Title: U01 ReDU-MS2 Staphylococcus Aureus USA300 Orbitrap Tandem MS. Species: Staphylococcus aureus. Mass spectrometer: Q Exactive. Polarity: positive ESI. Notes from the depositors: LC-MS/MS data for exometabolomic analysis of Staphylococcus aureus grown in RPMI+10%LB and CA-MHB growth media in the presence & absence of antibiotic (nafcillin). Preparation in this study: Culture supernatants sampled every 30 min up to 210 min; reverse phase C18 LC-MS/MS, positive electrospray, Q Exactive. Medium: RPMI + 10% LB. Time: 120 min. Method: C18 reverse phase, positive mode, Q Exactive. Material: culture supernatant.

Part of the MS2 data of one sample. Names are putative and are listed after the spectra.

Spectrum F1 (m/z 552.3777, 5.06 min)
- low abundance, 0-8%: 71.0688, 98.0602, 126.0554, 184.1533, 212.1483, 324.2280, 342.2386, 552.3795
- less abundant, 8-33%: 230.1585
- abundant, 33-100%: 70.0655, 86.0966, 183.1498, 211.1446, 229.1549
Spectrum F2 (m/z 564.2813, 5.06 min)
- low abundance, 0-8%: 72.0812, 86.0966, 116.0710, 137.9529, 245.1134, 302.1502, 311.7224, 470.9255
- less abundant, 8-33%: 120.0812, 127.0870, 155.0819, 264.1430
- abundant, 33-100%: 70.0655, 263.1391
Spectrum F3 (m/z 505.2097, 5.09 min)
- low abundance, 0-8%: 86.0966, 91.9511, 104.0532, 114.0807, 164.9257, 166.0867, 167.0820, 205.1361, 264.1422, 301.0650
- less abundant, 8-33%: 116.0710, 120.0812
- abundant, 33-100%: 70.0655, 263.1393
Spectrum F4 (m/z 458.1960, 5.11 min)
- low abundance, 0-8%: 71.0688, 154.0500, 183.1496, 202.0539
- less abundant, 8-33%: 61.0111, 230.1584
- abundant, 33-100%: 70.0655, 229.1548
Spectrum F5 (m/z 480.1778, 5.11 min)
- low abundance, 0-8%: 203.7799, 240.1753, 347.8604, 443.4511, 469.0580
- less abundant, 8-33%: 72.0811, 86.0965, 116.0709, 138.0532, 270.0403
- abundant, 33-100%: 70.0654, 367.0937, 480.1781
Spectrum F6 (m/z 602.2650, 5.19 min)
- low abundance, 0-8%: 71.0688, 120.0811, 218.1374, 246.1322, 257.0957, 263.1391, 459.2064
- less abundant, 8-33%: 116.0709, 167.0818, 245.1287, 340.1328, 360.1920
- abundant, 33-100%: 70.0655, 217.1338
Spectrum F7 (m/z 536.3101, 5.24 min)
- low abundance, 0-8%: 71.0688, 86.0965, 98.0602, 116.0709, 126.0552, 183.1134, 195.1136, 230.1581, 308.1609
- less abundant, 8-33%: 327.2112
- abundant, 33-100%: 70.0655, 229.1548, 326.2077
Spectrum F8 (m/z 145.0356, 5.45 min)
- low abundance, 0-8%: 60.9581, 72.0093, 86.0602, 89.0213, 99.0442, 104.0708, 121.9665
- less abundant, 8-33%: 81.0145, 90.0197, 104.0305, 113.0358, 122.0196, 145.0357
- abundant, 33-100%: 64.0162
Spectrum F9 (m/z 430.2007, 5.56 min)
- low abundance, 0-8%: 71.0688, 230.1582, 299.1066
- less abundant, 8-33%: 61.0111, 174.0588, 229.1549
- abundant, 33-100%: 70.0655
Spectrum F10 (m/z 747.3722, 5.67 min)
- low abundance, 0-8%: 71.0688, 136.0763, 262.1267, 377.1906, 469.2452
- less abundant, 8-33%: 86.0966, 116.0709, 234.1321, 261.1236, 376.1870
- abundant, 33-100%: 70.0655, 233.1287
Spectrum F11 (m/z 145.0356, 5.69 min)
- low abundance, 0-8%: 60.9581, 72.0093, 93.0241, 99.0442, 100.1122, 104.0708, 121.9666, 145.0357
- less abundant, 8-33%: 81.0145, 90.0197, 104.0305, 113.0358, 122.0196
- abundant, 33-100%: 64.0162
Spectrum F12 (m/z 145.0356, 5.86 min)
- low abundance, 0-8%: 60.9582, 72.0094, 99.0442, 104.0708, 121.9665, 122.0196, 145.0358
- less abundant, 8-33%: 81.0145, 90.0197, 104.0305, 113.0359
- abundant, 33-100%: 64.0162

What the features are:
F1 (552.3777): Ion C28H50N5O6+, likely [M+H]+ of C28H49N5O6; structure open. Estimated probability 0.93.
Chance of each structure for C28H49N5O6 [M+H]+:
  CC(C)CC(N)C(=O)N1CCCC1C(=O)NC(CC(C)C)C(=O)N1CCCC1C(=O)NC(CC(C)C)C(=O)O, p=0.23
  CCC(C)C(N)C(=O)N1CCCC1C(=O)NC(C(=O)N1CCCC1C(=O)NC(C(=O)O)C(C)CC)C(C)CC (in silico), p=0.08
  other, p=0.69
Assigned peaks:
  552.3795: precursor
  324.2280: C17H30N3O3+
  229.1549: C11H21N2O3+
  211.1446: C11H19N2O2+
  183.1498: C10H19N2O+
  86.0966: C5H12N+
  70.0655: C4H8N+
F2 (564.2813): The ion is C30H38N5O6+. Estimated probability 1.00.
Assigned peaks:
  263.1391: C14H19N2O3+
  155.0819: C7H11N2O2+
  127.0870: C6H11N2O+
  120.0812: C8H10N+
  116.0710: C5H10NO2+
  70.0655: C4H8N+
F3 (505.2097): Ion C24H33N4O6S+, likely [M+H]+ of C24H32N4O6S; structure open. Estimated probability 0.90.
Assigned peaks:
  263.1393: C14H19N2O3+
  167.0820: C8H11N2O2+
  166.0867: C9H12NO2+
  120.0812: C8H10N+
  116.0710: C5H10NO2+
  86.0966: C5H12N+
  70.0655: C4H8N+
F4 (458.1960): The ion is C20H32N3O7S+.
Assigned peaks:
  229.1548: C11H21N2O3+
  202.0539: C8H12NO3S+
  183.1496: C10H19N2O+
  154.0500: C7H8NO3+
  70.0655: C4H8N+
  61.0111: C2H5S+
F5 (480.1778): Ion C20H31N3NaO7S+, likely [M+Na]+ of C20H31N3O7S; structure open. This ion alone may not settle the call.
Assigned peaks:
  480.1781: precursor
  367.0937: C14H20N2NaO6S+ loss of C6H11NO
  138.0532: C5H9NNaO2+
  116.0709: C5H10NO2+
  86.0965: C5H12N+
  72.0811: C4H10N+
  70.0654: C4H8N+
F6 (602.2650): Ion C29H40N5O7S+, likely [M+H]+ of C29H39N5O7S; structure open. Likely class: Polypeptides.
Chance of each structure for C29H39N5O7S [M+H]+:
  CSCCC(NC(=O)C1CCC(=O)N1)C(=O)N1CCCC1C(=O)NC(Cc1ccccc1)C(=O)N1CCCC1C(=O)O (in silico), p=0.21
  other, p=0.79
Assigned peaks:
  340.1328: C15H22N3O4S+
  245.1287: C14H17N2O2+
  217.1338: C13H17N2O+
  167.0818: C8H11N2O2+
  116.0709: C5H10NO2+
  70.0655: C4H8N+
F7 (536.3101): Ion C26H42N5O7+, likely [M+H]+ of C26H41N5O7; structure open.
Chance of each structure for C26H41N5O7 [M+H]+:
  CC(C)CC(NC(=O)C1CCCN1C(=O)C1CCCN1C(=O)C(NC(=O)C1CCC(=O)N1)C(C)C)C(=O)O (in silico), p=0.08
  CCC(C)C(NC(=O)C1CCCN1C(=O)C1CCCN1C(=O)C(NC(=O)C1CCC(=O)N1)C(C)C)C(=O)O (in silico), p=0.05
  other, p=0.87
Assigned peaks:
  326.2077: C16H28N3O4+
  308.1609: C15H22N3O4+
  229.1548: C11H21N2O3+
  126.0552: C6H8NO2+
  98.0602: C5H8NO+
  86.0965: C5H12N+
  70.0655: C4H8N+
F8 (145.0356): No confident match or formula.
F9 (430.2007): Ion C19H32N3O6S+, likely [M+H]+ of C19H31N3O6S; structure open.
Assigned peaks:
  299.1066: C13H19N2O4S+ loss of C6H13NO2
  229.1549: C11H21N2O3+
  174.0588: C7H12NO2S+
  70.0655: C4H8N+
  61.0111: C2H5S+
F10 (747.3722): The ion is C39H51N6O9+. Estimated probability 0.98.
Assigned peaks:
  376.1870: C19H26N3O5+
  261.1236: C14H17N2O3+
  233.1287: C13H17N2O2+
  136.0763: C8H10NO+
  116.0709: C5H10NO2+
  86.0966: C5H12N+
  70.0655: C4H8N+
F11 (145.0356): Unknown.
F12 (145.0356): Not annotated.
